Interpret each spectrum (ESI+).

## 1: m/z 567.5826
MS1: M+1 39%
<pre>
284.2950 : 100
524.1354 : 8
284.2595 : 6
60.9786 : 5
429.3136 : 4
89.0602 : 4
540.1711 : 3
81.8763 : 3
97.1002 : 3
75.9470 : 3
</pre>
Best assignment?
The ion is C36H75N2O2+. RT = 5.9 min.
Peaks: m/z 284.2595 C17H34NO2+; m/z 284.2950 C18H38NO+

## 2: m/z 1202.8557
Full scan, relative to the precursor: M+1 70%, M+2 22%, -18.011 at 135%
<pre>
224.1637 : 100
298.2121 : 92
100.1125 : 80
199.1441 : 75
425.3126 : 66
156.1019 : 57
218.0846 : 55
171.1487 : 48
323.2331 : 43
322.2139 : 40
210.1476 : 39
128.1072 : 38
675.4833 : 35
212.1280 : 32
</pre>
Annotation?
Likely formula C62H111N11O12 ([M+H]+, ion C62H112N11O12+). Likely class: Peptidomimetics. RT = 5.9 min.
Peaks: m/z 100.1125 C6H14N+; m/z 128.1072 C7H14NO+; m/z 156.1019 C8H14NO2+; m/z 199.1441 C10H19N2O2+; m/z 210.1476 C8H16N7+; m/z 322.2139 C17H28N3O3+

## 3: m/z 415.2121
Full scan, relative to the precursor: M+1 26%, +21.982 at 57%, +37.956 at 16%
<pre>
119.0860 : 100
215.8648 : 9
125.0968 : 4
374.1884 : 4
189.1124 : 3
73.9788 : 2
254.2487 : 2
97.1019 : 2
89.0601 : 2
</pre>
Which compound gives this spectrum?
The ion is C24H31O6+. RT = 6.0 min.
Peaks: m/z 119.0860 C9H11+; m/z 125.0968 C8H13O+
Possible structures (probability): Schizandrin, COc1cc2c(c(OC)c1OC)-c1c(cc(OC)c(OC)c1OC)CC(C)(O)C(C)C2 as [M+H-H2O]+ (17%); CCc1ccc(C2OC3COC(c4ccc(CC)cc4)OC3C(C(O)CO)O2)cc1 as [M+H]+ (9%); Dimethyldibenzylidene sorbitol, Cc1ccc(C2OC3COC(c4ccc(C)c(C)c4)OC3C(C(O)CO)O2)cc1C as [M+H]+ (7%); not listed (67%)

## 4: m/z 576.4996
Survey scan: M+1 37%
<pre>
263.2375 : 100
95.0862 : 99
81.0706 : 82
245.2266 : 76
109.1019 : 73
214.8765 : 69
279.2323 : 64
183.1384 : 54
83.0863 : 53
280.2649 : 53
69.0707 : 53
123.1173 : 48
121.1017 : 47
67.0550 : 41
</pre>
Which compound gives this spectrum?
Best ion formula, uncertain: C36H66NO4+. RT = 5.9 min.
Peaks: m/z 67.0550 C5H7+; m/z 69.0707 C5H9+; m/z 81.0706 C6H9+; m/z 83.0863 C6H11+; m/z 95.0862 C7H11+; m/z 109.1019 C8H13+; m/z 121.1017 C9H13+; m/z 123.1173 C9H15+; m/z 183.1384 C11H19O2+; m/z 245.2266 C18H29+; m/z 263.2375 C18H31O+; m/z 279.2323 C18H31O2+; m/z 280.2649 C18H34NO+

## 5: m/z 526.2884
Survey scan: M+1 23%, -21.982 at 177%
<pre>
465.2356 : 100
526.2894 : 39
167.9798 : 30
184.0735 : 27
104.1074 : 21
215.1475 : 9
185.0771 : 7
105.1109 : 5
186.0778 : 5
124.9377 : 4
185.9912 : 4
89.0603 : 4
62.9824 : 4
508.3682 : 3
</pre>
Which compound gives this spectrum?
Not annotated. RT = 5.0 min

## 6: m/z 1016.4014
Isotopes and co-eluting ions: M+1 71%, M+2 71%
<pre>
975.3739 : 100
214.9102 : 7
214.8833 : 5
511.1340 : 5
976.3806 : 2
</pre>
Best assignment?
Unassigned. RT = 5.0 min

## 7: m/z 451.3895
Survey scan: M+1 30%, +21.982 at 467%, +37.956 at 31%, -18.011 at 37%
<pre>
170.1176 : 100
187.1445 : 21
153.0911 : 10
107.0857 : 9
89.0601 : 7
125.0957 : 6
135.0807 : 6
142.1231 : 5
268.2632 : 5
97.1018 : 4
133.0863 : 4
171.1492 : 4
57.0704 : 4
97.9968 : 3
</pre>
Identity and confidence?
Best ion formula, uncertain: C27H51N2O3+. RT = 5.0 min.
Peaks: m/z 57.0704 C4H9+; m/z 97.1018 C7H13+; m/z 107.0857 C8H11+; m/z 125.0957 C8H13O+; m/z 135.0807 C9H11O+; m/z 142.1231 C8H16NO+; m/z 153.0911 C9H13O2+; m/z 170.1176 C9H16NO2+; m/z 171.1492 C9H19N2O+; m/z 187.1445 C9H19N2O2+; m/z 268.2632 C17H34NO+ (loss of C10H17NO2)

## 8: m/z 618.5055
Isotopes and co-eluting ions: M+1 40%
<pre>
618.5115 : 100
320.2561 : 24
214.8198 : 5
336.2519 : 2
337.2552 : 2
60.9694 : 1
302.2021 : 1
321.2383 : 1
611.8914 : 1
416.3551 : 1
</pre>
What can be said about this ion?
No confident match or formula. RT = 5.3 min

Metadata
Organism: Mus musculus
MS platform: Thermo Q Exactive HF-X Orbitrap
Run details: genotype: p53 K316P mutant; extract: water/methanol/MTBE liquid-liquid partition; method: reversed phase C18 lipidomics, positive/negative switching; strain: C57BL/6J; material: liver; experimental factor(s): p53 K316P m/m
Project: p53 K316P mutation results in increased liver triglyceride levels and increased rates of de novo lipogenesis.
